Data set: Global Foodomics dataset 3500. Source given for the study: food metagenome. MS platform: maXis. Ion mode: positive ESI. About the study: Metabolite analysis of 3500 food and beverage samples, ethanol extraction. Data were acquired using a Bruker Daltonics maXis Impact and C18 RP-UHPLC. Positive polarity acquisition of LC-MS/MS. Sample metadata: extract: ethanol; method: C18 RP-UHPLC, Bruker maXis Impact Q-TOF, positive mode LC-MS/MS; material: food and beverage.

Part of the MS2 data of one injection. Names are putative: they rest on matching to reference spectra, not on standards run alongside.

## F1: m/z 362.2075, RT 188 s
72.082 21 C4H10N+
84.081 5 C5H10N+
86.097 100 C5H12N+
102.055 11 C4H8NO2+
104.053 6 C4H10NS+
110.071 6 C5H8N3+
129.102 12
130.086 6 C6H12NO2+
132.101 14 C6H14NO2+
133.031 8 C5H9O2S+
147.112 7 C6H15N2O2+
150.058 39 C5H12NO2S+
155.081 12 C7H11N2O2+
185.164 69 C10H21N2O+ (loss of C6H11NO3S)
186.168 6
187.071 5 C7H11N2O4+ (loss of C9H21NS)
197.128 10 C10H17N2O2+ (loss of C6H15NO2S)
201.123 15 C9H17N2O3+ (loss of C7H15NOS)
213.158 8 C11H21N2O2+ (loss of C5H11NO2S)
243.133 14 C11H19N2O4+ (loss of C5H13NS)
249.126 22 C10H21N2O3S+ (loss of C6H11NO)
284.122 14
Call: Likely formula C16H31N3O4S ([M+H]+, ion C16H32N3O4S+). (p = 0.91).
Possible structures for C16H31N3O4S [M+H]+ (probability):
  Ile-Val-Met, CCC(C)C(N)C(=O)NC(C(=O)NC(CCSC)C(=O)O)C(C)C (0.19)
  Leu-Val-Met, CSCCC(NC(=O)C(NC(=O)C(N)CC(C)C)C(C)C)C(=O)O (0.05)
  Val-Ile-Met, CCC(C)C(NC(=O)C(N)C(C)C)C(=O)NC(CCSC)C(=O)O (0.04)
  other (0.72)

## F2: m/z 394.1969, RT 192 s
70.067 12
72.081 25 C4H10N+
84.045 22
84.082 17
86.097 29 C5H12N+
102.054 26 C4H8NO2+
110.071 41 C5H8N3+
120.080 100
121.084 13
129.101 57
136.075 44 C8H10NO+
138.089 14
147.114 10
156.076 22 C6H10N3O2+
156.102 19 C8H14NO2+
159.087 11
159.115 10
166.086 32 C9H12NO2+
183.112 54 C9H15N2O2+
201.123 80 C9H17N2O3+ (loss of C10H11NO3)
231.113 19
249.123 11
Call: Level 3: C19H27N3O6 | [M+H]+ | Glu-Val-Phe or isomer | CC(C)C(NC(=O)C(N)CCC(=O)O)C(=O)NC(Cc1ccccc1)C(=O)O

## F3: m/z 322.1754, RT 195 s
72.082 16
84.081 5
86.097 10
104.052 3
110.071 14
120.080 98
121.083 9
129.102 100
130.105 7
131.049 3 C9H7O+ (loss of C7H17N3O3)
136.075 6 C8H10NO+ (loss of C8H14N2O3)
143.117 5
149.061 3
156.080 5
157.097 5
158.083 4
159.091 4
166.086 19 C9H12NO2+ (loss of C7H12N2O2)
167.085 3 C13H11+ (loss of C3H13N3O4)
175.113 3
201.106 3
235.084 3
Call: Level 3: related to the [M+H]+ ion of Valylphenylalanine, CC(C)C(N)C(=O)NC(Cc1ccccc1)C(=O)O, with +C2H3NO (+57.0215 Da). Likely C16H23N3O4, observed as [M+H]+. The formula is firmer than the structure.

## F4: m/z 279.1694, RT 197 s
69.071 5 C5H9+
84.081 2 C5H10N+ (loss of C10H13NO3)
86.097 100 C5H12N+ (loss of C10H11NO3)
87.100 5
103.054 2
120.080 57
121.084 4
129.102 3
130.087 2 C6H12NO2+ (loss of C9H11NO)
131.049 3
132.080 2 C9H10N+ (loss of C6H13NO3)
149.059 2
159.092 4 C10H11N2+ (loss of C5H12O3)
166.085 16 C9H12NO2+ (loss of C6H11NO)
Call: H-Leu-Phe-OH, C15H22N2O3, [M+H]+, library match (level 2). SMILES CC(C)CC(N)C(=O)NC(Cc1ccccc1)C(=O)O Regioisomers cannot be ruled out by MS2.

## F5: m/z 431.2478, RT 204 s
86.097 100 C5H12N+
110.072 9 C5H8N3+
120.080 11
129.102 18
136.074 10
141.099 7
143.117 61 C7H15N2O+
144.120 7
148.059 19
171.112 21 C8H15N2O2+
172.113 6
173.127 35 C8H17N2O2+
183.112 16 C9H15N2O2+
187.071 8 C7H11N2O4+
199.106 6 C9H15N2O3+
201.123 95 C9H17N2O3+
202.124 8
203.138 20 C9H19N2O3+
215.139 9 C10H19N2O3+
217.134 6 C13H17N2O+
229.118 32 C10H17N2O4+
261.143 28 C11H21N2O5+ (loss of C8H14N2O2)
Call: Likely formula C19H34N4O7 ([M+H]+, ion C19H35N4O7+). (p = 0.90)

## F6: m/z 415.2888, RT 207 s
72.081 7 C4H10N+
86.096 72 C5H12N+
87.100 4
110.070 2
120.080 4
129.101 3
136.075 3
159.091 2
159.111 5 C7H15N2O2+
169.132 2
173.127 3
185.163 100 C10H21N2O+
186.167 11
201.123 5 C9H17N2O3+
203.137 30 C9H19N2O3+
204.140 3
213.158 40 C11H21N2O2+
214.162 4
215.137 2
Call: Likely formula C20H38N4O5 ([M+H]+, ion C20H39N4O5+). (p = 0.96)

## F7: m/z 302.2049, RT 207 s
70.065 4 C4H8N+
84.081 4 C5H10N+
86.096 63 C5H12N+
87.100 3
110.071 4
120.080 15
129.102 7
130.084 3
132.083 3
132.102 7 C6H14NO2+ (loss of C8H14N2O2)
143.117 100 C7H15N2O+ (loss of C7H13NO3)
144.120 7
147.112 4
159.091 4
170.059 2
171.110 4
183.147 4
189.121 2
Call: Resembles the [M+H]+ spectrum of ValylIsoleucine (CCC(C)C(NC(=O)C(N)C(C)C)C(=O)O, m/z 231.1703); the precursor differs by +C3H5NO. That gives C14H27N3O4 ([M+H]+). The scaffold is a hypothesis.

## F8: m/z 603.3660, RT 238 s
86.096 12 C5H12N+
130.085 9 C6H12NO2+
143.116 21
171.111 13
175.106 17
185.090 30 C6H11N5O2+•
185.163 8 C10H21N2O+
203.100 24
231.168 21
242.111 100
243.114 12
260.121 83 C8H16N6O4+•
261.124 10
270.178 11 C8H24N5O5+
272.157 9 C7H22N5O6+
327.200 8
345.210 58
346.213 11
373.205 46
374.208 11
472.273 17 C21H38N5O7+ (loss of C6H13NO2)
603.365 9 C27H51N6O9+ (precursor)
Call: Likely formula C27H50N6O9 ([M+H]+, ion C27H51N6O9+). (p = 0.96)

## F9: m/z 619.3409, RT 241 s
120.080 28
167.080 20
175.106 17
185.091 51 C8H13N2O3+
201.122 17
217.132 47
245.127 66
280.164 34 C14H22N3O3+
298.174 57 C14H24N3O4+
314.148 77
332.158 100
333.161 22
397.242 32 C19H33N4O5+
399.235 16
417.247 44
427.232 43
445.241 39
472.273 29 C21H38N5O7+ (loss of C9H9NO)
516.314 21 C27H42N5O5+ (loss of C3H5NO3)
540.002 32
544.310 25 C28H42N5O6+ (loss of C2H5NO2)
619.341 99 C30H47N6O8+ (precursor)
Call: Likely formula C30H46N6O8 ([M+H]+, ion C30H47N6O8+). (p = 0.99).
Possible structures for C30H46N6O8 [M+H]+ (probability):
  CC(C)CC(NC(=O)C(CO)NC(=O)C1CCCN1C(=O)C(N)Cc1ccccc1)C(=O)NC(C(=O)NCC(=O)O)C(C)C (in silico) (0.09)
  CCC(C)C(NC(=O)C(CO)NC(=O)C1CCCN1C(=O)C(N)Cc1ccccc1)C(=O)NC(C(=O)NCC(=O)O)C(C)C (in silico) (0.08)
  other (0.83)

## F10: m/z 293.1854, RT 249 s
72.080 4
86.098 13
104.054 3
110.070 11
120.056 4
120.080 100
121.082 5
130.065 4 C9H8N+ (loss of C7H17NO3)
132.100 3
146.111 4
157.109 4
166.061 4
178.134 5
190.132 5
194.116 18 C11H16NO2+ (loss of C5H9NO)
195.118 4
204.131 7
223.154 8
234.129 4
235.119 3
251.151 5
277.144 7
Call: Likely formula C16H24N2O3 ([M+H]+, ion C16H25N2O3+). (p = 0.92).
Possible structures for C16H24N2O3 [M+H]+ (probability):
  COC(=O)C(Cc1ccccc1)NC(=O)C(N)CC(C)C (0.20)
  CCOC(=O)C(Cc1ccccc1)NC(=O)C(N)C(C)C (0.08)
  other (0.72)

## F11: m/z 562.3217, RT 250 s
70.067 24
86.097 52 C5H12N+
120.080 100
129.102 49
136.075 28 C8H10NO+
157.097 31 C7H13N2O2+
167.081 43 C8H11N2O2+
173.128 62 C8H17N2O2+
185.091 93 C8H13N2O3+
201.122 67 C9H17N2O3+
217.132 71 C13H17N2O+
231.169 27 C11H23N2O3+
245.127 66 C14H17N2O2+
280.165 36 C14H22N3O3+
298.176 47 C14H24N3O4+
314.149 61 C17H20N3O3+
332.161 74 C17H22N3O4+
415.254 61 C19H35N4O6+ (loss of C9H9NO)
416.257 23
417.247 27 C22H33N4O4+ (loss of C6H11NO3)
445.243 23 C23H33N4O5+ (loss of C5H11NO2)
562.322 72 C28H44N5O7+ (precursor)
Call: Likely formula C28H43N5O7 ([M+H]+, ion C28H44N5O7+). (p = 0.96).
Possible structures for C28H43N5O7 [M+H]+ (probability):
  CCC(C)C(NC(=O)C(CO)NC(=O)C1CCCN1C(=O)C(N)Cc1ccccc1)C(=O)NC(C(=O)O)C(C)C (in silico) (0.07)
  CC(C)CC(NC(=O)C(CO)NC(=O)C1CCCN1C(=O)C(N)Cc1ccccc1)C(=O)NC(C(=O)O)C(C)C (in silico) (0.05)
  other (0.88)

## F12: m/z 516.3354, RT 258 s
84.081 10 C5H10N+
86.097 53 C5H12N+
110.071 14 C5H8N3+
120.080 34
129.101 38
132.101 16 C6H14NO2+
136.074 19
143.117 100 C7H15N2O+
144.121 10
159.089 13
171.112 65 C8H15N2O2+
173.126 11
187.143 40 C9H19N2O2+
197.129 17 C10H17N2O2+
201.121 13
215.137 48
233.148 64 C10H21N2O4+
243.130 12 C6H19N4O6+
284.195 19 C14H26N3O3+
328.223 18 C16H30N3O4+ (loss of C8H16N2O3)
346.230 10 C16H32N3O5+ (loss of C8H14N2O2)
385.242 17 C18H33N4O5+ (loss of C6H13NO2)
Call: Likely formula C24H45N5O7 ([M+H]+, ion C24H46N5O7+). (p = 0.94)
